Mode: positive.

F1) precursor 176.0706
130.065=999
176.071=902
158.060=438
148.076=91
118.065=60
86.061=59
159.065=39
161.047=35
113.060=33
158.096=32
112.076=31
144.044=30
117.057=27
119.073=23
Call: C10H10NO2+; most likely C10H9NO2 as [M+H]+. No structure assigned. Confidence 0.93. Elutes at 364 s.
Peak formulas, by exact mass: 176.071 precursor; 158.060 C10H8NO+ loss of H2O; 148.076 C9H10NO+ loss of CO; 130.065 C9H8N+ loss of CH2O2; 118.065 C8H8N+ loss of C2H2O2

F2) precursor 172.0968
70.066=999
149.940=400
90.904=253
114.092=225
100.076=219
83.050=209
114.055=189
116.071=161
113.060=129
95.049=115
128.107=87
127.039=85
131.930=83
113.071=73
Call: C8H14NO3+; most likely C8H13NO3 as [M+H]+. No structure assigned. Confidence 0.93. Elutes at 366 s.
Peak formulas, by exact mass: 128.107 C7H14NO+ loss of CO2; 127.039 C6H7O3+ loss of C2H7N; 116.071 C5H10NO2+ loss of C3H4O; 114.092 C6H12NO+ loss of C2H2O2; 114.055 C5H8NO2+ loss of C3H6O; 113.060 C6H9O2+ loss of C2H5NO; 100.076 C5H10NO+ loss of C3H4O2; 95.049 C6H7O+ loss of C2H7NO2; 83.050 C5H7O+ loss of C3H7NO2; 70.066 C4H8N+ loss of C4H6O3

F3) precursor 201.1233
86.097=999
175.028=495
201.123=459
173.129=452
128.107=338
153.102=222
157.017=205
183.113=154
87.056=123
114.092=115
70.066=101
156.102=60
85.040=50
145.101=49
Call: C9H17N2O3+; most likely C9H16N2O3 as [M+H]+. No structure assigned. Likely class: Carboxylic acids and derivatives. Confidence 0.91. Elutes at 367 s.
Chance of each structure for C9H16N2O3 [M+H]+: CC(C)CC1N=C(O)C(CO)N=C1O: 30%; Cyclo-(Ile-Ser), CCC(C)C1NC(=O)C(CO)NC1=O: 26%; none of these: 44%
Peak formulas, by exact mass: 201.123 precursor; 183.113 C9H15N2O2+ loss of H2O; 173.129 C8H17N2O2+ loss of CO; 156.102 C8H14NO2+ loss of CH3NO; 153.102 C8H13N2O+ loss of CH4O2; 128.107 C7H14NO+ loss of C2H3NO2; 114.092 C6H12NO+ loss of C3H5NO2; 87.056 C3H7N2O+ loss of C6H10O2; 86.097 C5H12N+ loss of C4H5NO3; 85.040 C3H5N2O+ loss of C6H12O2; 70.066 C4H8N+ loss of C5H9NO3

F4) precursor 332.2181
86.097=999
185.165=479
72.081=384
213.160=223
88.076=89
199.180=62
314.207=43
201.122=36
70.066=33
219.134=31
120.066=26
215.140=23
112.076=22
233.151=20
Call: C15H30N3O5+; most likely C15H29N3O5 as [M+H]+. No structure assigned. Confidence 0.98. Elutes at 373 s.
Chance of each structure for C15H29N3O5 [M+H]+: Leu-Val-Thr, CC(C)CC(N)C(=O)NC(C(=O)NC(C(=O)O)C(C)O)C(C)C: 9%; Ile-Val-Thr, CCC(C)C(N)C(=O)NC(C(=O)NC(C(=O)O)C(C)O)C(C)C: 3%; none of these: 88%
Peak formulas, by exact mass: 314.207 C15H28N3O4+ loss of H2O; 213.160 C11H21N2O2+ loss of C4H9NO3; 199.180 C11H23N2O+ loss of C4H7NO4; 185.165 C10H21N2O+ loss of C5H9NO4; 88.076 C4H10NO+; 86.097 C5H12N+; 72.081 C4H10N+

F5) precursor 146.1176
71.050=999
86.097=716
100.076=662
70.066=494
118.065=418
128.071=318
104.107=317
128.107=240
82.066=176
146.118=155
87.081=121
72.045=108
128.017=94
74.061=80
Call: The ion is C7H16NO2+. Confidence 1.00. Elutes at 374 s.
Peak formulas, by exact mass: 146.118 precursor; 128.107 C7H14NO+ loss of H2O; 104.107 C5H14NO+ loss of C2H2O; 100.076 C5H10NO+ loss of C2H6O; 87.081 C5H11O+ loss of C2H5NO; 86.097 C5H12N+ loss of C2H4O2; 82.066 C5H8N+ loss of C2H8O2; 74.061 C3H8NO+ loss of C4H8O; 72.045 C3H6NO+ loss of C4H10O; 71.050 C4H7O+ loss of C3H9NO; 70.066 C4H8N+ loss of C3H8O2

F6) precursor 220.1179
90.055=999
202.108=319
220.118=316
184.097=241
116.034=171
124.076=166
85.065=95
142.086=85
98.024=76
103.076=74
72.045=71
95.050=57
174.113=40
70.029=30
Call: C9H17NO5, seen as [M+H]+. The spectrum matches pantothenic acid, CC(C)(CO)C(O)C(=O)NCCC(=O)O (MSI level 2). Compound class: Organooxygen compounds. Elutes at 375 s.
Peak formulas, by exact mass: 220.118 precursor; 202.108 C9H16NO4+ loss of H2O; 184.097 C9H14NO3+ loss of 2 H2O; 174.113 C8H16NO3+ loss of CH2O2; 142.086 C7H12NO2+ loss of C2H6O3; 124.076 C7H10NO+ loss of C2H8O4; 116.034 C4H6NO3+ from *C(=O)NCCC(=O)O; 103.076 C5H11O2+ from *C(O)C(C)(C)CO; 98.024 C4H4NO2+ loss of C5H14O3; 95.050 C6H7O+ loss of C3H11NO4; 90.055 C3H8NO2+ loss of C6H10O3; 85.065 C5H9O+ loss of C4H9NO4; 72.045 C3H6NO+ loss of C6H12O4; 70.029 C3H4NO+ loss of C6H14O4

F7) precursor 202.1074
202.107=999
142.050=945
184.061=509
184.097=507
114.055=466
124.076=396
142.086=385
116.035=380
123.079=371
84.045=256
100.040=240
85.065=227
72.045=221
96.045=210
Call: The ion is C9H16NO4+. Confidence 1.00. Elutes at 383 s.
Chance of each structure for C9H17NO5 [M+H-H2O]+: pantothenic acid, CC(C)(CO)C(O)C(=O)NCCC(=O)O: 22%; none of these: 78%
Peak formulas, by exact mass: 202.107 precursor; 184.097 C9H14NO3+ loss of H2O; 142.086 C7H12NO2+ loss of C2H4O2; 142.050 C6H8NO3+ loss of C3H8O; 124.076 C7H10NO+ loss of C2H6O3; 116.035 C4H6NO3+ loss of C5H10O; 114.055 C5H8NO2+ loss of C4H8O2; 100.040 C4H6NO2+ loss of C5H10O2; 96.045 C5H6NO+ loss of C4H10O3; 85.065 C5H9O+ loss of C4H7NO3; 84.045 C4H6NO+ loss of C5H10O3; 72.045 C3H6NO+ loss of C6H10O3

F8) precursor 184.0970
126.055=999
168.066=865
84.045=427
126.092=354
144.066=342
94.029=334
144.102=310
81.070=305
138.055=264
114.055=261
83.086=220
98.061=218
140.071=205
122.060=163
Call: The ion is C9H14NO3+. Confidence 0.99. Elutes at 386 s.
Peak formulas, by exact mass: 168.066 C8H10NO3+ loss of CH4; 144.066 C6H10NO3+ loss of C3H4; 140.071 C7H10NO2+ loss of C2H4O; 138.055 C7H8NO2+ loss of C2H6O; 126.092 C7H12NO+ loss of C2H2O2; 126.055 C6H8NO2+ loss of C3H6O; 122.060 C7H8NO+ loss of C2H6O2; 114.055 C5H8NO2+ loss of C4H6O; 98.061 C5H8NO+ loss of C4H6O2; 94.029 C5H4NO+ loss of C4H10O2; 84.045 C4H6NO+ loss of C5H8O2; 83.086 C6H11+ loss of C3H3NO3; 81.070 C6H9+ loss of C3H5NO3

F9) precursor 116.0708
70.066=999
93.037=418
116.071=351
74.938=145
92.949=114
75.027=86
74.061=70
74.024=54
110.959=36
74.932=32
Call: C5H10NO2+; most likely C5H9NO2 as [M+H]+. No structure assigned. Confidence 0.95. Elutes at 388 s.
Chance of each structure for C5H9NO2 [M+H]+: Proline, O=C(O)C1CCCN1: 40%; none of these: 60%
Peak formulas, by exact mass: 116.071 precursor; 74.061 C3H8NO+ loss of C2H2O; 74.024 C2H4NO2+ loss of C3H6; 70.066 C4H8N+ loss of CH2O2

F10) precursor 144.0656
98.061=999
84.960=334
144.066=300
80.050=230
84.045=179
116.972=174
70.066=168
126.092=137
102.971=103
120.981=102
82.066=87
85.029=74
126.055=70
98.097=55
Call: The ion is C6H10NO3+. Confidence 0.99. Elutes at 388 s.
Peak formulas, by exact mass: 144.066 precursor; 126.055 C6H8NO2+ loss of H2O; 98.061 C5H8NO+ loss of CH2O2; 85.029 C4H5O2+ loss of C2H5NO; 84.045 C4H6NO+ loss of C2H4O2; 82.066 C5H8N+ loss of CH2O3; 80.050 C5H6N+ loss of CH2O2 + H2O; 70.066 C4H8N+ loss of C2H2O3

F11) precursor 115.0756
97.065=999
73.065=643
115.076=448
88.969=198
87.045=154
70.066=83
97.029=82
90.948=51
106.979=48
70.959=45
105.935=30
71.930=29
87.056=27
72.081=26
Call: C6H11O2+; most likely C6H10O2 as [M+H]+. No structure assigned. Likely class: Lactones. Confidence 0.98. Elutes at 392 s.
Chance of each structure for C6H10O2 [M+H]+: 5-Hexanolide, CC1CCCC(=O)O1: 18%; 3-hexenoic acid, CCC=CCC(=O)O: 8%; Hexane-2,5-dione, CC(=O)CCC(C)=O: 4%; 4-ethyl-4-methyloxetan-2-one, CCC1(C)CC(=O)O1: 3%; Gamma-Caprolactone, CCC1CCC(=O)O1: 3%; none of these: 64%
Peak formulas, by exact mass: 115.076 precursor; 97.065 C6H9O+ loss of H2O; 87.045 C4H7O2+ loss of C2H4; 73.065 C4H9O+ loss of C2H2O

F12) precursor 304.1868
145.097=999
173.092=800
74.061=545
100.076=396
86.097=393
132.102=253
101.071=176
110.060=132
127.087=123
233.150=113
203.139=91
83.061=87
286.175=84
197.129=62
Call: C13H26N3O5+; most likely C13H25N3O5 as [M+H]+. No structure assigned. Likely class: Polypeptides. Confidence 1.00. Elutes at 398 s.
Chance of each structure for C13H25N3O5 [M+H]+: Ala-Thr-Leu, CC(C)CC(NC(=O)C(NC(=O)C(C)N)C(C)O)C(=O)O: 11%; Thr-Ala-Leu, CC(C)CC(NC(=O)C(C)NC(=O)C(N)C(C)O)C(=O)O: 6%; Ala-Thr-Ile, CCC(C)C(NC(=O)C(NC(=O)C(C)N)C(C)O)C(=O)O: 4%; none of these: 79%
Peak formulas, by exact mass: 233.150 C10H21N2O4+ loss of C3H5NO; 203.139 C9H19N2O3+ loss of C4H7NO2; 197.129 C10H17N2O2+ loss of C3H9NO3; 173.092 C7H13N2O3+ loss of C6H13NO2; 145.097 C6H13N2O2+ loss of C7H13NO3; 132.102 C6H14NO2+ loss of C7H12N2O3; 127.087 C6H11N2O+ loss of C7H15NO4; 110.060 C6H8NO+ loss of C7H18N2O4; 101.071 C4H9N2O+; 100.076 C5H10NO+; 86.097 C5H12N+; 83.061 C4H7N2+; 74.061 C3H8NO+

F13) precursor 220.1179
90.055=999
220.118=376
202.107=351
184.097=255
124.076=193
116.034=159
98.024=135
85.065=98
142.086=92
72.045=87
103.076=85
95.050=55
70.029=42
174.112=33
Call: pantothenic acid, C9H17NO5, [M+H]+, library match (level 2). SMILES C(=O)(O)CCNC(=O)C(O)C(C)(C)CO Regioisomers cannot be ruled out by MS2. (Organooxygen compounds). Elutes at 399 s.
Peak formulas, by exact mass: 220.118 precursor; 202.107 C9H16NO4+ loss of H2O; 184.097 C9H14NO3+ loss of 2 H2O; 174.112 C8H16NO3+ loss of CH2O2; 142.086 C7H12NO2+ loss of C2H6O3; 124.076 C7H10NO+ loss of C2H8O4; 116.034 C4H6NO3+ from *C(=O)NCCC(=O)O; 103.076 C5H11O2+ from *C(O)C(C)(C)CO; 98.024 C4H4NO2+ loss of C5H14O3; 95.050 C6H7O+ loss of C3H11NO4; 90.055 C3H8NO2+ loss of C6H10O3; 85.065 C5H9O+ loss of C4H9NO4; 72.045 C3H6NO+ loss of C6H12O4; 70.029 C3H4NO+ loss of C6H14O4

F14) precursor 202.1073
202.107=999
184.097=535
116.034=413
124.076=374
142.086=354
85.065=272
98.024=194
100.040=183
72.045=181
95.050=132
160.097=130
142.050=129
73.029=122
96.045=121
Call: The ion is C9H16NO4+. Likely class: Organooxygen compounds. Confidence 1.00. Elutes at 407 s.
Peak formulas, by exact mass: 202.107 precursor; 184.097 C9H14NO3+ loss of H2O; 160.097 C7H14NO3+ loss of C2H2O; 142.086 C7H12NO2+ loss of C2H4O2; 142.050 C6H8NO3+ loss of C3H8O; 124.076 C7H10NO+ loss of C2H6O3; 116.034 C4H6NO3+ loss of C5H10O; 100.040 C4H6NO2+ loss of C5H10O2; 98.024 C4H4NO2+ loss of C5H12O2; 96.045 C5H6NO+ loss of C4H10O3; 95.050 C6H7O+ loss of C3H9NO3; 85.065 C5H9O+ loss of C4H7NO3; 73.029 C3H5O2+ loss of C6H11NO2; 72.045 C3H6NO+ loss of C6H10O3

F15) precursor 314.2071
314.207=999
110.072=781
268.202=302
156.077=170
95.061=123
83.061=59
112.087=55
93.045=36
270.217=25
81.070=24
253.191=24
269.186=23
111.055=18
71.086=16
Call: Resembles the [M+H]+ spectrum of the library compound (CCCCCC(CC)NC(Cc1cnc[nH]1)C(=O)O, m/z 268.2020); the precursor differs by +CH2O2. Likely C15H27N3O4, observed as [M+H]+. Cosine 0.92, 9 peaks. Elutes at 410 s.
Peak formulas, by exact mass: 314.207 precursor; 270.217 C14H28N3O2+ loss of CO2; 268.202 C14H26N3O2+ loss of CH2O2; 156.077 C6H10N3O2+ loss of C9H18O2; 112.087 C5H10N3+; 110.072 C5H8N3+; 95.061 C5H7N2+; 93.045 C5H5N2+; 83.061 C4H7N2+; 71.086 C5H11+

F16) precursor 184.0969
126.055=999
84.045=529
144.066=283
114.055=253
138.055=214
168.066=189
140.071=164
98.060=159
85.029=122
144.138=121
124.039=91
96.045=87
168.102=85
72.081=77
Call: The ion is C9H14NO3+. Confidence 0.99. Elutes at 411 s.
Peak formulas, by exact mass: 168.066 C8H10NO3+ loss of CH4; 144.066 C6H10NO3+ loss of C3H4; 140.071 C7H10NO2+ loss of C2H4O; 138.055 C7H8NO2+ loss of C2H6O; 126.055 C6H8NO2+ loss of C3H6O; 124.039 C6H6NO2+ loss of C3H8O; 114.055 C5H8NO2+ loss of C4H6O; 98.060 C5H8NO+ loss of C4H6O2; 96.045 C5H6NO+ loss of C4H8O2; 85.029 C4H5O2+ loss of C5H9NO; 84.045 C4H6NO+ loss of C5H8O2; 72.081 C4H10N+ loss of C5H4O3

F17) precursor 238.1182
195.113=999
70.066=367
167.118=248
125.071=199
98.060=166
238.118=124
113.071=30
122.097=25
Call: The ion is C11H16N3O3+. Confidence 0.91. Elutes at 413 s.
Peak formulas, by exact mass: 238.118 precursor; 195.113 C10H15N2O2+ loss of HNCO; 167.118 C9H15N2O+ loss of C2HNO2; 125.071 C6H9N2O+ loss of C5H7NO2; 98.060 C5H8NO+ loss of C6H8N2O2; 70.066 C4H8N+ loss of C7H8N2O3

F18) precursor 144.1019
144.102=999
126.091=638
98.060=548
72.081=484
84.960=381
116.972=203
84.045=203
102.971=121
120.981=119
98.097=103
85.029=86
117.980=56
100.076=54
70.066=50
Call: The ion is C7H14NO2+. Confidence 1.00. Elutes at 414 s.
Peak formulas, by exact mass: 144.102 precursor; 126.091 C7H12NO+ loss of H2O; 100.076 C5H10NO+ loss of C2H4O; 98.097 C6H12N+ loss of CH2O2; 98.060 C5H8NO+ loss of C2H6O; 85.029 C4H5O2+ loss of C3H9N; 84.045 C4H6NO+ loss of C3H8O; 72.081 C4H10N+ loss of C3H4O2; 70.066 C4H8N+ loss of C3H6O2

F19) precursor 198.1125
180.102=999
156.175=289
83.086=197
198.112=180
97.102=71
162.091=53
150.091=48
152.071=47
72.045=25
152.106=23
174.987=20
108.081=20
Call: C10H16NO3+; most likely C10H15NO3 as [M+H]+. No structure assigned. Confidence 0.87. Elutes at 417 s.
Peak formulas, by exact mass: 198.112 precursor; 180.102 C10H14NO2+ loss of H2O; 162.091 C10H12NO+ loss of 2 H2O; 152.071 C8H10NO2+ loss of C2H6O; 150.091 C9H12NO+ loss of CH4O2; 97.102 C7H13+ loss of C3H3NO3; 83.086 C6H11+ loss of C4H5NO3

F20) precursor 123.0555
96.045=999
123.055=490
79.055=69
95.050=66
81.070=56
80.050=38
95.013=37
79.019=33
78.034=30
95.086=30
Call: The ion is C6H7N2O+. Likely class: Pyridines and derivatives. Confidence 1.00. Elutes at 419 s.
Peak formulas, by exact mass: 123.055 precursor; 96.045 C5H6NO+ loss of HCN

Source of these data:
Organism: Streptomyces scabies
MS platform: Q Exactive
Extract: methanol
Genotype: knockout
Medium: OBA
Data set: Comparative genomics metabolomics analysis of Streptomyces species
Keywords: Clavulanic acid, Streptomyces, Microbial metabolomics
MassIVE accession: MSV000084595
